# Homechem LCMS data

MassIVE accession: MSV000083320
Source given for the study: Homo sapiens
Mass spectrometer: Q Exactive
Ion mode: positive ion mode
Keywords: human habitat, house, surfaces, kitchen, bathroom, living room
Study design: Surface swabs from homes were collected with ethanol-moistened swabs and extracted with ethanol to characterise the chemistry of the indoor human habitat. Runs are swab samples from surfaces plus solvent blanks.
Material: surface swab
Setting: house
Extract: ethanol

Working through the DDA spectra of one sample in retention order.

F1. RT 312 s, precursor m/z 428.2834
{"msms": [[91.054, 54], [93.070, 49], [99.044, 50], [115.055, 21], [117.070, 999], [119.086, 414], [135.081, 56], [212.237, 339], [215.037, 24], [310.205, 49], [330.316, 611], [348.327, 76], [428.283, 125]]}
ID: Ion C23H42NO4S+; neutral C23H41NO4S, RDBE 4; structure open.
Annotated peaks: m/z 91.054 C7H7+; m/z 93.070 C7H9+; m/z 99.044 C5H7O2+; m/z 117.070 C9H9+; m/z 119.086 C9H11+; m/z 135.081 C9H11O+; m/z 212.237 C14H30N+; m/z 310.205 C14H32NO4S+; m/z 330.316 C23H40N+ (H2O4S lost); m/z 348.327 C23H42NO+ (SO3 lost); m/z 428.283 C23H42NO4S+ (precursor)

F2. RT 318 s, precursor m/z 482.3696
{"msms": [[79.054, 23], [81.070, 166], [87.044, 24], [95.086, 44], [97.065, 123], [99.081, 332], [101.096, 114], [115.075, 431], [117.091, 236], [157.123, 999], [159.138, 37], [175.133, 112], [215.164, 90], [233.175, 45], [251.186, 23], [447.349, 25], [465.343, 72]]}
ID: Ion C24H52NO8+, likely [M+NH4]+ of C24H48O8; structure open. Confidence 0.99.
Ranked candidates for C24H48O8 [M+NH4]+: C=CCOCC(C)OCC(C)OCC(C)OCC(C)OCC(C)OCC(C)OCC(C)O (in silico) (0.16); 1,5,9,13,17,21,25,29-octaoxacyclodotriacontane, C1COCCCOCCCOCCCOCCCOCCCOCCCOCCCOC1 (0.05); CCC(C)(C)C(=O)OCCCOCCCOCCCOCCCOCCCOCCCO (0.05); none of these (0.74)
Annotated peaks: m/z 81.070 C6H9+; m/z 95.086 C7H11+; m/z 97.065 C6H9O+; m/z 99.081 C6H11O+; m/z 101.096 C6H13O+; m/z 115.075 C6H11O2+; m/z 117.091 C6H13O2+; m/z 157.123 C9H17O2+; m/z 175.133 C9H19O3+; m/z 215.164 C12H23O3+; m/z 233.175 C12H25O4+; m/z 465.343 C24H49O8+ (NH3 lost)

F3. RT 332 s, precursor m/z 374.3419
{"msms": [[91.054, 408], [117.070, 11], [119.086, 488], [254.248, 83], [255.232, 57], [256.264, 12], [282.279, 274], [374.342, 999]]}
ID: Ion C25H44NO+, likely [M+H]+ of C25H43NO; structure open. Confidence 0.80.
Ranked candidates for C25H43NO [M+H]+: CCCCCCCCCCCCCCCC(=O)NC(C)Cc1ccccc1 (in silico) (0.18); CCCCCCCCCCCCCCCC(=O)NCC(C)c1ccccc1 (in silico) (0.03); none of these (0.79)
Annotated peaks: m/z 91.054 C7H7+; m/z 119.086 C9H11+; m/z 254.248 C16H32NO+; m/z 282.279 C18H36NO+ (C7H8 lost); m/z 374.342 C25H44NO+ (precursor)

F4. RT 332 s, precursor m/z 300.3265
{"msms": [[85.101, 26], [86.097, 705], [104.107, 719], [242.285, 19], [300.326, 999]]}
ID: Composition C19H42NO+; not identified further. Likely class: Organonitrogen compounds. Confidence 1.00.
Annotated peaks: m/z 86.097 C5H12N+; m/z 104.107 C5H14NO+; m/z 300.326 C19H42NO+ (precursor)

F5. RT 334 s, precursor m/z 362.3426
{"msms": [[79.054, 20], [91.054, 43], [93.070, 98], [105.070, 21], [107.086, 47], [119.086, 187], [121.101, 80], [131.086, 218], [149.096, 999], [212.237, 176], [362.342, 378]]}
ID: Composition C24H44NO+; not identified further. Confidence 1.00.
Annotated peaks: m/z 91.054 C7H7+; m/z 93.070 C7H9+; m/z 107.086 C8H11+; m/z 119.086 C9H11+; m/z 121.101 C9H13+; m/z 131.086 C10H11+; m/z 149.096 C10H13O+; m/z 212.237 C14H30N+; m/z 362.342 C24H44NO+ (precursor)

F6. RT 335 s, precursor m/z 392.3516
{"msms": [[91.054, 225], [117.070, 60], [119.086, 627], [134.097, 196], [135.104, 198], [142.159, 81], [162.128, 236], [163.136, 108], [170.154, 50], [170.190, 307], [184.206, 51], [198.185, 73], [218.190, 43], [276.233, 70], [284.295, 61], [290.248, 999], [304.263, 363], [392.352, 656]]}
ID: Composition C25H46NO2+; not identified further. Confidence 1.00.
Annotated peaks: m/z 91.054 C7H7+; m/z 117.070 C9H9+; m/z 119.086 C9H11+; m/z 134.097 C9H12N+; m/z 135.104 C9H13N+•; m/z 142.159 C9H20N+; m/z 162.128 C11H16N+; m/z 163.136 C11H17N+•; m/z 170.154 C10H20NO+; m/z 170.190 C11H24N+; m/z 184.206 C12H26N+; m/z 198.185 C12H24NO+; m/z 218.190 C15H24N+; m/z 276.233 C18H30NO+; m/z 284.295 C18H38NO+; m/z 290.248 C19H32NO+; m/z 304.263 C20H34NO+ (C5H12O lost); m/z 392.352 C25H46NO2+ (precursor)

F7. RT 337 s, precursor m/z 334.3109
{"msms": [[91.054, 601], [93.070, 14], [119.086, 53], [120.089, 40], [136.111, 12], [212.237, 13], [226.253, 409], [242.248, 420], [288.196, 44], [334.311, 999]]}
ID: Composition C22H40NO+; not identified further. Likely class: Benzene and substituted derivatives. Confidence 1.00.
Annotated peaks: m/z 91.054 C7H7+; m/z 119.086 C9H11+; m/z 226.253 C15H32N+; m/z 242.248 C15H32NO+ (C7H8 lost); m/z 334.311 C22H40NO+ (precursor)

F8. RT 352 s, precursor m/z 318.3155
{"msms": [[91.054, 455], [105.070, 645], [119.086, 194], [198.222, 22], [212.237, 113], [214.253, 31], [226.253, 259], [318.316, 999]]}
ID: Composition C22H40N+; not identified further. Likely class: Benzene and substituted derivatives. Confidence 1.00.
Annotated peaks: m/z 91.054 C7H7+; m/z 105.070 C8H9+; m/z 119.086 C9H11+; m/z 212.237 C14H30N+; m/z 214.253 C14H32N+; m/z 226.253 C15H32N+ (C7H8 lost); m/z 318.316 C22H40N+ (precursor)

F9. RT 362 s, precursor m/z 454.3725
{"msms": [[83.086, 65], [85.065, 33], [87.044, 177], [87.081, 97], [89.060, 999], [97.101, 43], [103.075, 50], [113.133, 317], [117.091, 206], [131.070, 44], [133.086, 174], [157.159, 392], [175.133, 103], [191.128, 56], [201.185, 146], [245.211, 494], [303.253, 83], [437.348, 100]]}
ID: Ion C23H52NO7+, likely [M+NH4]+ of C23H48O7; structure open. Likely class: Organooxygen compounds. Confidence 0.98.
Annotated peaks: m/z 83.086 C6H11+; m/z 87.044 C4H7O2+; m/z 87.081 C5H11O+; m/z 89.060 C4H9O2+; m/z 97.101 C7H13+; m/z 103.075 C5H11O2+; m/z 113.133 C8H17+; m/z 117.091 C6H13O2+; m/z 131.070 C6H11O3+; m/z 133.086 C6H13O3+; m/z 157.159 C10H21O+; m/z 175.133 C9H19O3+; m/z 191.128 C9H19O4+; m/z 201.185 C12H25O2+; m/z 245.211 C14H29O3+; m/z 437.348 C23H49O7+ (NH3 lost)

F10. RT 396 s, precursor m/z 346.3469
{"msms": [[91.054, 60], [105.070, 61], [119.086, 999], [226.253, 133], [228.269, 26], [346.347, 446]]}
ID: Composition C24H44N+; not identified further. Confidence 1.00.
Annotated peaks: m/z 91.054 C7H7+; m/z 105.070 C8H9+; m/z 119.086 C9H11+; m/z 226.253 C15H32N+; m/z 346.347 C24H44N+ (precursor)

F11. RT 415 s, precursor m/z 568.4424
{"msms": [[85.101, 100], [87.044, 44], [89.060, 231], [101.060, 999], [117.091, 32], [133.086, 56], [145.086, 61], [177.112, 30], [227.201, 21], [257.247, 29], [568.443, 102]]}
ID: Ion C29H62NO9+; neutral C29H58O9, RDBE 1; structure open.
Annotated peaks: m/z 85.101 C6H13+; m/z 87.044 C4H7O2+; m/z 89.060 C4H9O2+; m/z 101.060 C5H9O2+; m/z 133.086 C6H13O3+; m/z 145.086 C7H13O3+; m/z 568.443 C29H62NO9+ (precursor)

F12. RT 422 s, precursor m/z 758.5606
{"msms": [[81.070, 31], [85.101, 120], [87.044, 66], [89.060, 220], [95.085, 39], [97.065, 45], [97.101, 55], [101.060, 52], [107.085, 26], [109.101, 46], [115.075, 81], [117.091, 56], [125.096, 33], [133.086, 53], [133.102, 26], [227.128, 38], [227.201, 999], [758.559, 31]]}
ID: Ion C38H80NO13+, likely [M+NH4]+ of C38H76O13; structure open. Confidence 0.99.
Ranked candidates for C38H76O13 [M+NH4]+: CCCCCCCCCCCC(=O)OCCOCCOCCOCCOCCOCCOCCOCCOCCOCCOCCOCCCC (0.44); none of these (0.56)
Annotated peaks: m/z 85.101 C6H13+; m/z 87.044 C4H7O2+; m/z 89.060 C4H9O2+; m/z 97.065 C6H9O+; m/z 97.101 C7H13+; m/z 101.060 C5H9O2+; m/z 109.101 C8H13+; m/z 115.075 C6H11O2+; m/z 117.091 C6H13O2+; m/z 133.086 C6H13O3+; m/z 227.201 C14H27O2+; m/z 758.559 C38H80NO13+ (precursor)

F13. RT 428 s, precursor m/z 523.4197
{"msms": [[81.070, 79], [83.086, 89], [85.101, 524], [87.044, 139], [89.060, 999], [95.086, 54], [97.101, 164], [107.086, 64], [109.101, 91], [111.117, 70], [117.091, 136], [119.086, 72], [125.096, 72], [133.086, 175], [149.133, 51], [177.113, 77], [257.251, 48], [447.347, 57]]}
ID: Ion C28H59O8+, likely [M+H]+ of C28H58O8; structure open. Likely class: Organooxygen compounds. Confidence 0.93.
Ranked candidates for C28H58O8 [M+H]+: CCCCCCCCCCCCCCOCCOCCOCCOCCOCCOCCOCCO (0.47); none of these (0.53)
Annotated peaks: m/z 81.070 C6H9+; m/z 83.086 C6H11+; m/z 85.101 C6H13+; m/z 87.044 C4H7O2+; m/z 95.086 C7H11+; m/z 97.101 C7H13+; m/z 107.086 C8H11+; m/z 109.101 C8H13+; m/z 111.117 C8H15+; m/z 117.091 C6H13O2+; m/z 119.086 C9H11+; m/z 125.096 C8H13O+; m/z 149.133 C11H17+

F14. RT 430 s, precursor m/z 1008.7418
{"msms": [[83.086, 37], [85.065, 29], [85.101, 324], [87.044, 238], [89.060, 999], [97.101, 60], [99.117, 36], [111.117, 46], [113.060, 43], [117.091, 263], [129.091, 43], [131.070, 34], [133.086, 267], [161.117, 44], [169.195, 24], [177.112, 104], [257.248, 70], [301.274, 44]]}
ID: Ion C50H106NO18+, likely [M+NH4]+ of C50H102O18; structure open. Confidence 0.91.
Ranked candidates for C50H102O18 [M+NH4]+: CCCCCCCCCCCCCCCCOCCOCCOCCOCCOCCOCCOCCOCCOCCOCCOCCOCCOCCOCCOCCOCCOCCO (0.53); none of these (0.47)
Annotated peaks: m/z 85.101 C6H13+; m/z 87.044 C4H7O2+; m/z 89.060 C4H9O2+; m/z 97.101 C7H13+; m/z 111.117 C8H15+; m/z 113.060 C6H9O2+; m/z 117.091 C6H13O2+; m/z 129.091 C7H13O2+; m/z 133.086 C6H13O3+; m/z 161.117 C8H17O3+; m/z 177.112 C8H17O4+; m/z 257.248 C16H33O2+; m/z 301.274 C18H37O3+

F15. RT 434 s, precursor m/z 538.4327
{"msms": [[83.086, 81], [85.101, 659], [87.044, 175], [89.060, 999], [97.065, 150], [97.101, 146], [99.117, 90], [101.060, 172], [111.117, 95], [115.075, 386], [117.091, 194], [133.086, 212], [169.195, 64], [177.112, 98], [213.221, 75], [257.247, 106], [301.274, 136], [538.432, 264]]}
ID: Ion C28H60NO8+, likely [M+NH4]+ of C28H56O8; structure open. Confidence 0.93.
Annotated peaks: m/z 83.086 C6H11+; m/z 85.101 C6H13+; m/z 87.044 C4H7O2+; m/z 97.065 C6H9O+; m/z 97.101 C7H13+; m/z 99.117 C7H15+; m/z 101.060 C5H9O2+; m/z 111.117 C8H15+; m/z 115.075 C6H11O2+; m/z 117.091 C6H13O2+; m/z 169.195 C12H25+; m/z 213.221 C14H29O+; m/z 257.247 C16H33O2+; m/z 301.274 C18H37O3+; m/z 538.432 C28H60NO8+ (precursor)

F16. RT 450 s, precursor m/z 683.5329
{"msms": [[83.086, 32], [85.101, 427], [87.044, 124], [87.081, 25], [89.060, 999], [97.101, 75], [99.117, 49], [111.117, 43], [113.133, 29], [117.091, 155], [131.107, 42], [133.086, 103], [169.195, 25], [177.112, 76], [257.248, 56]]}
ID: Composition C36H75O11+; not identified further. Likely class: Organooxygen compounds. Confidence 0.96.
Annotated peaks: m/z 85.101 C6H13+; m/z 87.044 C4H7O2+; m/z 89.060 C4H9O2+; m/z 97.101 C7H13+; m/z 99.117 C7H15+; m/z 111.117 C8H15+; m/z 117.091 C6H13O2+; m/z 131.107 C7H15O2+; m/z 133.086 C6H13O3+; m/z 177.112 C8H17O4+; m/z 257.248 C16H33O2+

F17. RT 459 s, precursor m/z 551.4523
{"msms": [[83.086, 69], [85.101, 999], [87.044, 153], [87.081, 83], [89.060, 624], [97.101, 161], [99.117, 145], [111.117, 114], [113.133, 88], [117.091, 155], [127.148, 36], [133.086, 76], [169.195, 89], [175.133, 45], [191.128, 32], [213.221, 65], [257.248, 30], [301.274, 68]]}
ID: Ion C30H63O8+, likely [M+H]+ of C30H62O8; structure open. Likely class: Organooxygen compounds. Confidence 0.99.
Annotated peaks: m/z 83.086 C6H11+; m/z 85.101 C6H13+; m/z 87.044 C4H7O2+; m/z 87.081 C5H11O+; m/z 97.101 C7H13+; m/z 99.117 C7H15+; m/z 111.117 C8H15+; m/z 113.133 C8H17+; m/z 117.091 C6H13O2+; m/z 169.195 C12H25+; m/z 175.133 C9H19O3+; m/z 213.221 C14H29O+; m/z 301.274 C18H37O3+

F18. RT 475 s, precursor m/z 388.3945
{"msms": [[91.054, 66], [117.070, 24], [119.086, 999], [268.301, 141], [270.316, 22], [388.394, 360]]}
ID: Composition C27H50N+; not identified further. Likely class: Benzene and substituted derivatives. Confidence 1.00.
Annotated peaks: m/z 91.054 C7H7+; m/z 119.086 C9H11+; m/z 268.301 C18H38N+; m/z 388.394 C27H50N+ (precursor)

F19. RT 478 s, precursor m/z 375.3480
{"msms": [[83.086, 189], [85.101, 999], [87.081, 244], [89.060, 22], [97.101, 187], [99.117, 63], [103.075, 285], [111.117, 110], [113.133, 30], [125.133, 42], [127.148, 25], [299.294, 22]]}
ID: Ion C22H47O4+, likely [M+H]+ of C22H46O4; structure open. Confidence 0.97.
Ranked candidates for C22H46O4 [M+H]+: 2-[2-(2-hexadecoxyethoxy)ethoxy]ethanol, CCCCCCCCCCCCCCCCOCCOCCOCCO (0.08); CCCCCCCCCCCCCOCC(C)OCC(C)OCC(C)O (in silico) (0.05); none of these (0.87)
Annotated peaks: m/z 83.086 C6H11+; m/z 85.101 C6H13+; m/z 87.081 C5H11O+; m/z 97.101 C7H13+; m/z 99.117 C7H15+; m/z 103.075 C5H11O2+; m/z 111.117 C8H15+; m/z 125.133 C9H17+

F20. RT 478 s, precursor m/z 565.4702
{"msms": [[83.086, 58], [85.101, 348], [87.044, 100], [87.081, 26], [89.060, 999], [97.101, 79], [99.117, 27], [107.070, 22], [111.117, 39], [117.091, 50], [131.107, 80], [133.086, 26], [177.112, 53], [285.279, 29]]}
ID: Composition C31H65O8+; not identified further. Likely class: Organooxygen compounds. Confidence 0.99.
Annotated peaks: m/z 83.086 C6H11+; m/z 85.101 C6H13+; m/z 87.044 C4H7O2+; m/z 97.101 C7H13+; m/z 117.091 C6H13O2+; m/z 131.107 C7H15O2+
